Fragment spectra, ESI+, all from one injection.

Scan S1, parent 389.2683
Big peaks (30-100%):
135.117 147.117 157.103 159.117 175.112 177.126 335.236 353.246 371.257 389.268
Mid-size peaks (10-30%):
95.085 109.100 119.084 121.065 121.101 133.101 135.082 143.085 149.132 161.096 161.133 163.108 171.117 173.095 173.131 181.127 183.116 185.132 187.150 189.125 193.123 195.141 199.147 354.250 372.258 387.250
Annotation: Level 3: C24H36O4 | [M+H]+ | CC(CCC(=O)O)C1CCC2C3CC(=O)C4CC(=O)CCC4(C)C3CCC12C or isomer. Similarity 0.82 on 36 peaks. Elutes at 5.4 min.
Peak formulas, by exact mass: 95.085 C7H11+; 121.101 C9H13+; 133.101 C10H13+; 135.117 C10H15+; 143.085 C11H11+; 147.117 C11H15+; 149.132 C11H17+; 159.117 C12H15+; 161.096 C11H13O+; 161.133 C12H17+; 171.117 C13H15+; 173.095 C12H13O+; 173.131 C13H17+; 175.112 C12H15O+; 177.126 C12H17O+; 183.116 C14H15+; 185.132 C14H17+; 193.123 C12H17O2+ (C12H20O2 lost); 199.147 C15H19+ (C9H18O4 lost); 335.236 C24H31O+ (3 H2O lost); 353.246 C24H33O2+ (2 H2O lost); 371.257 C24H35O3+ (H2O lost); 389.268 C24H37O4+ precursor

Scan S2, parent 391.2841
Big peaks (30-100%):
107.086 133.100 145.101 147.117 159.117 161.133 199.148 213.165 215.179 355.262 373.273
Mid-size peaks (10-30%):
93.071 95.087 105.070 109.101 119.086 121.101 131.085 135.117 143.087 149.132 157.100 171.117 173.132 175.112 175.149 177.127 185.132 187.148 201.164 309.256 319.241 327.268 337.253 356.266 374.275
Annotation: C24H39O4+; most likely C24H38O4 as [M+H]+. No structure assigned. Confidence 0.79. Elutes at 5.7 min.
Peak formulas, by exact mass: 105.070 C8H9+; 107.086 C8H11+; 109.101 C8H13+; 119.086 C9H11+; 121.101 C9H13+; 131.085 C10H11+; 133.100 C10H13+; 135.117 C10H15+; 143.087 C11H11+; 145.101 C11H13+; 147.117 C11H15+; 149.132 C11H17+; 157.100 C12H13+; 159.117 C12H15+; 161.133 C12H17+; 171.117 C13H15+; 173.132 C13H17+; 175.112 C12H15O+; 175.149 C13H19+; 177.127 C12H17O+; 185.132 C14H17+; 187.148 C14H19+; 199.148 C15H19+ (C9H20O4 lost); 201.164 C15H21+ (C9H18O4 lost); 213.165 C16H21+ (C8H18O4 lost); 215.179 C16H23+ (C8H16O4 lost); 309.256 C23H33+ (CH6O4 lost); 319.241 C24H31+ (H8O4 lost); 327.268 C23H35O+ (CH2O2 + H2O lost); 337.253 C24H33O+ (3 H2O lost); 355.262 C24H35O2+ (2 H2O lost); 373.273 C24H37O3+ (H2O lost)
Possible structures for C24H38O4 [M+H]+ (probability): 9% CC(CCC(=O)O)C1CCC2C3CC(=O)C4CC(O)CCC4(C)C3CCC12C; 5% 3beta,7beta-Dihydroxychol-5-en-24-oic Acid, CC(CCC(=O)O)C1CCC2C3C(O)C=C4CC(O)CCC4(C)C3CCC12C; 86% none of these

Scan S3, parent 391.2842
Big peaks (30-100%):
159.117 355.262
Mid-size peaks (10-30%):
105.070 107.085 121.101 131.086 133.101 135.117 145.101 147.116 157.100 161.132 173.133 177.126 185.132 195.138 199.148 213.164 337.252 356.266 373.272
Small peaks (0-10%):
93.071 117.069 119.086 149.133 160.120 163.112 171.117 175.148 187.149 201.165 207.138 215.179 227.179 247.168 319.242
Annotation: C24H39O4+; most likely C24H38O4 as [M+H]+. No structure assigned. Confidence 0.80. Elutes at 5.7 min.
Peak formulas, by exact mass: 93.071 C7H9+; 105.070 C8H9+; 107.085 C8H11+; 117.069 C9H9+; 119.086 C9H11+; 121.101 C9H13+; 131.086 C10H11+; 133.101 C10H13+; 135.117 C10H15+; 145.101 C11H13+; 147.116 C11H15+; 149.133 C11H17+; 157.100 C12H13+; 159.117 C12H15+; 161.132 C12H17+; 163.112 C11H15O+; 171.117 C13H15+; 173.133 C13H17+; 175.148 C13H19+; 177.126 C12H17O+; 185.132 C14H17+; 187.149 C14H19+; 195.138 C12H19O2+ (C12H20O2 lost); 199.148 C15H19+ (C9H20O4 lost); 201.165 C15H21+ (C9H18O4 lost); 207.138 C13H19O2+ (C11H20O2 lost); 213.164 C16H21+ (C8H18O4 lost); 215.179 C16H23+ (C8H16O4 lost); 227.179 C17H23+ (C7H16O4 lost); 247.168 C16H23O2+ (C8H16O2 lost); 319.242 C24H31+ (H8O4 lost); 337.252 C24H33O+ (3 H2O lost); 355.262 C24H35O2+ (2 H2O lost); 373.272 C24H37O3+ (H2O lost)
Possible structures for C24H38O4 [M+H]+ (probability): 9% CC(CCC(=O)O)C1CCC2C3CC(=O)C4CC(O)CCC4(C)C3CCC12C; 5% 3beta,7beta-Dihydroxychol-5-en-24-oic Acid, CC(CCC(=O)O)C1CCC2C3C(O)C=C4CC(O)CCC4(C)C3CCC12C; 86% none of these

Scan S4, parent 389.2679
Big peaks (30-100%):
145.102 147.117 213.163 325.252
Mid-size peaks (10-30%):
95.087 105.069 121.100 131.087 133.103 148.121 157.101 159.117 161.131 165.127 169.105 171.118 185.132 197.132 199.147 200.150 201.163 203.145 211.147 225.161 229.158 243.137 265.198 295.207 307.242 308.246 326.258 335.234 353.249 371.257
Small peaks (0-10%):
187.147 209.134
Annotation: The ion is C24H37O4+. Class: Steroids and steroid derivatives. Confidence 1.00. Elutes at 6.0 min.
Peak formulas, by exact mass: 95.087 C7H11+; 105.069 C8H9+; 121.100 C9H13+; 145.102 C11H13+; 147.117 C11H15+; 157.101 C12H13+; 159.117 C12H15+; 161.131 C12H17+; 165.127 C11H17O+; 171.118 C13H15+; 185.132 C14H17+; 187.147 C14H19+; 197.132 C15H17+ (C9H20O4 lost); 199.147 C15H19+ (C9H18O4 lost); 201.163 C15H21+ (C9H16O4 lost); 209.134 C16H17+ (C8H20O4 lost); 211.147 C16H19+ (C8H18O4 lost); 213.163 C16H21+ (C8H16O4 lost); 229.158 C16H21O+ (C8H16O3 lost); 243.137 C16H19O2+ (C8H18O2 lost); 295.207 C21H27O+ (C3H10O3 lost); 307.242 C23H31+ (CH6O4 lost); 325.252 C23H33O+ (CH2O2 + H2O lost); 335.234 C24H31O+ (3 H2O lost); 353.249 C24H33O2+ (2 H2O lost); 371.257 C24H35O3+ (H2O lost)

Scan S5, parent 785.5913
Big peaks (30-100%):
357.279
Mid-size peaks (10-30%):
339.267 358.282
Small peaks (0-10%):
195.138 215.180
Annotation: The ion is C48H81O8+. Class: Steroids and steroid derivatives. Confidence 1.00. Elutes at 6.2 min.
Peak formulas, by exact mass: 339.267 C24H35O+; 357.279 C24H37O2+
Possible structures for C24H40O4 [2M+H]+ (probability): 30% Deoxycholic acid, CC(CCC(=O)O)C1CCC2C3CCC4CC(O)CCC4(C)C3CC(O)C12C; 13% ChenoDeoxyCholic acid, CC(CCC(=O)O)C1CCC2C3C(O)CC4CC(O)CCC4(C)C3CCC12C; 5% Hyodeoxycholic acid, CC(CCC(=O)O)C1CCC2C3CC(O)C4CC(O)CCC4(C)C3CCC12C; 4% CC(CCC(=O)O)C1CCC2C3CCC4CC(O)CCC4(C)C3C(O)CC12C; 3% 1beta,3alpha-Dihydroxy-5beta-cholan-24-oic Acid, CC(CCC(=O)O)C1CCC2C3CCC4CC(O)CC(O)C4(C)C3CCC12C; 45% none of these

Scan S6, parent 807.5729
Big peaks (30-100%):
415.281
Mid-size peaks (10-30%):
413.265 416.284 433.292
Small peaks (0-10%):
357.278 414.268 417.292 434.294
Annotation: The ion is C48H80NaO8+. Class: Steroids and steroid derivatives. Confidence 1.00. Elutes at 6.2 min.

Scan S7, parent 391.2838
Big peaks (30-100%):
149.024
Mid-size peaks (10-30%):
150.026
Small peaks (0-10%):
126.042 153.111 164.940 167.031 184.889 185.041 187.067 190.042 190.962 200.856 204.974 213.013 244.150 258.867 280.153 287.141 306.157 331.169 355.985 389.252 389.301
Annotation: C24H39O4+; most likely C24H38O4 as [M+H]+. No structure assigned. Confidence 0.92. Elutes at 9.6 min.
Peak formulas, by exact mass: 149.024 C8H5O3+
Possible structures for C24H38O4 [M+H]+ (probability): 7% 2-hexadecoxycarbonylbenzoic acid, CCCCCCCCCCCCCCCCOC(=O)c1ccccc1C(=O)O; 6% 1-O-hexyl 2-O-(8-methylnonyl) benzene-1,2-dicarboxylate, CCCCCCOC(=O)c1ccccc1C(=O)OCCCCCCCC(C)C; 5% Dioctyl Phthalate, CCCCCCCCOC(=O)c1ccccc1C(=O)OCCCCCCCC; 82% none of these

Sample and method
The study covers: Homo sapiens, Rattus norvegicus
Mass spectrometer: maXis
Preparation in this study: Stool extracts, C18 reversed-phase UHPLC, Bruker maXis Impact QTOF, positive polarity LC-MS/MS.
Material: stool
Method: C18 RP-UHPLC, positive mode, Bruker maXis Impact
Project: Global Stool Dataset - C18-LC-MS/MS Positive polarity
Keywords: Stool
